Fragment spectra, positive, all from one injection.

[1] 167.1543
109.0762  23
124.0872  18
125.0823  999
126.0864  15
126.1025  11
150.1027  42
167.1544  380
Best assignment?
Unassigned. Observed at 722 s.

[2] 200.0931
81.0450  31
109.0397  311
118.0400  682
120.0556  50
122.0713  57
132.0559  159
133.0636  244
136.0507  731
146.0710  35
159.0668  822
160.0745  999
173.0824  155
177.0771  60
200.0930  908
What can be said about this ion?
Ion formula C10H10N5+; adduct and structure open. Observed at 723 s.
Peak formulas, by exact mass: 200.0930 = precursor | 173.0824 = C9H9N4+ (HCN lost) | 160.0745 = C8H8N4+• | 159.0668 = C8H7N4+ (C2H3N lost) | 133.0636 = C7H7N3+• | 132.0559 = C7H6N3+ (C3H4N2 lost) | 122.0713 = C6H8N3+ (C4H2N2 lost) | 120.0556 = C6H6N3+ (C4H4N2 lost) | 118.0400 = C6H4N3+ (C4H6N2 lost)

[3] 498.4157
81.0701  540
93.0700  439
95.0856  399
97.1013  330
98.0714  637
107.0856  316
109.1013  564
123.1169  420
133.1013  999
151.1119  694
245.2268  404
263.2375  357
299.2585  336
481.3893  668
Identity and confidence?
Likely formula C29H52O5 ([M+NH4]+, ion C29H56NO5+). Observed at 724 s.
Peak formulas, by exact mass: 481.3893 = C29H53O5+ (NH3 lost) | 299.2585 = C18H35O3+ | 263.2375 = C18H31O+ | 245.2268 = C18H29+ | 151.1119 = C10H15O+ | 133.1013 = C10H13+ | 123.1169 = C9H15+ | 109.1013 = C8H13+ | 107.0856 = C8H11+ | 97.1013 = C7H13+ | 95.0856 = C7H11+ | 93.0700 = C7H9+ | 81.0701 = C6H9+

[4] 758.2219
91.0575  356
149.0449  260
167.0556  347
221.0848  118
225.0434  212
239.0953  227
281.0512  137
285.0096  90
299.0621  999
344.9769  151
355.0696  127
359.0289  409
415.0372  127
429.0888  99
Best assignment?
No confident match or formula. Observed at 728 s.

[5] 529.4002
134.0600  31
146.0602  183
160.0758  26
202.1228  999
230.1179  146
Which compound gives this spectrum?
Ion formula C32H53N2O4+; adduct and structure open. Observed at 729 s.
Peak formulas, by exact mass: 230.1179 = C14H16NO2+ | 202.1228 = C13H16NO+ | 146.0602 = C9H8NO+

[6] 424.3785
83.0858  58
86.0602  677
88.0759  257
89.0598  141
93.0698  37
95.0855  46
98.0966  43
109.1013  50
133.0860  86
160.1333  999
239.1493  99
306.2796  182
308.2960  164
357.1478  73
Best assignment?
Likely formula C26H49NO3 ([M+H]+, ion C26H50NO3+). Observed at 730 s.
Peak formulas, by exact mass: 308.2960 = C20H38NO+ | 306.2796 = C20H36NO+ | 160.1333 = C8H18NO2+ | 109.1013 = C8H13+ | 98.0966 = C6H12N+ | 95.0855 = C7H11+ | 88.0759 = C4H10NO+ | 86.0602 = C4H8NO+ | 83.0858 = C6H11+

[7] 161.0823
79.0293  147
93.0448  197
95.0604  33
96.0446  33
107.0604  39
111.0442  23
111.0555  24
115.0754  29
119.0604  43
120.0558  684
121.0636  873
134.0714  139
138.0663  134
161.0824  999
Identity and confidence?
Ion formula C8H9N4+; adduct and structure open. Observed at 731 s.
Peak formulas, by exact mass: 161.0824 = precursor | 134.0714 = C7H8N3+ (HCN lost) | 121.0636 = C6H7N3+• | 120.0558 = C6H6N3+ (C2H3N lost) | 119.0604 = C7H7N2+ (CH2N2 lost) | 107.0604 = C6H7N2+ (C2H2N2 lost) | 93.0448 = C5H5N2+ (C3H4N2 lost) | 79.0293 = C4H3N2+ (C4H6N2 lost)

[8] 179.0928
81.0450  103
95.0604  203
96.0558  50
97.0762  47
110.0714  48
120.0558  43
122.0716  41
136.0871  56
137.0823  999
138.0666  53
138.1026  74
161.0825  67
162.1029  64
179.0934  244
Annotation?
Ion formula C8H11N4O+; adduct and structure open. Observed at 734 s.
Peak formulas, by exact mass: 179.0934 = precursor | 161.0825 = C8H9N4+ (H2O lost) | 138.0666 = C6H8N3O+ (C2H3N lost) | 137.0823 = C6H9N4+ (C2H2O lost) | 136.0871 = C7H10N3+ (HNCO lost) | 122.0716 = C6H8N3+ (C2H3NO lost) | 120.0558 = C6H6N3+ (C2H5NO lost) | 110.0714 = C5H8N3+ (C3H3NO lost) | 97.0762 = C5H9N2+ (C3H2N2O lost) | 96.0558 = C4H6N3+ (C4H5NO lost) | 95.0604 = C5H7N2+ (C3H4N2O lost) | 81.0450 = C4H5N2+ (C4H6N2O lost)

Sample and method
Source given for the study: environmental samples
Mass spectrometer: Q Exactive
Preparation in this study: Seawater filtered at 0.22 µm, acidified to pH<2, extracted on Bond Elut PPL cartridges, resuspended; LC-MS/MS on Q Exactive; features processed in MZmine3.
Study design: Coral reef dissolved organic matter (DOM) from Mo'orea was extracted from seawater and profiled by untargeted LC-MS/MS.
Material: seawater DOM (PPL extract)
Setting: coral reef, Mo'orea
Method: Q Exactive LC-MS/MS, PPL extract
Data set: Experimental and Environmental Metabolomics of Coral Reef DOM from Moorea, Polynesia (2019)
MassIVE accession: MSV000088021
